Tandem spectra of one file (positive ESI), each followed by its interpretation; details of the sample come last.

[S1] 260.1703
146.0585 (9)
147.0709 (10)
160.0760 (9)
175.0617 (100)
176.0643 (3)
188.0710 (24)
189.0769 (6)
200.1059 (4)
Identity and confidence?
No annotation. RT = 9.3 min

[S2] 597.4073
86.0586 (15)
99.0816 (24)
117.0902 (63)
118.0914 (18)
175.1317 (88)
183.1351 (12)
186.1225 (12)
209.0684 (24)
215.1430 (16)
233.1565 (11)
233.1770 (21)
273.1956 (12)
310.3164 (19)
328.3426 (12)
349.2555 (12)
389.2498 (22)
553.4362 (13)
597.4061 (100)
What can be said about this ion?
Unassigned. RT = 9.3 min

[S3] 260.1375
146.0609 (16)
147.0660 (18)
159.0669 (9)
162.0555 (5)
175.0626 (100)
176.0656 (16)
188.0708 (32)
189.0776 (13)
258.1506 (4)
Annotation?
No confident match or formula. RT = 9.3 min

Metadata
Sample origin: Homo sapiens
Mass spectrometer: maXis
Study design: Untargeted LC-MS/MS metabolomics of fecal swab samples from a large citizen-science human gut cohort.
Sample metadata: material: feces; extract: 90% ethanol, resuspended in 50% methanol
Study: AmericanGut3K dataset
Repository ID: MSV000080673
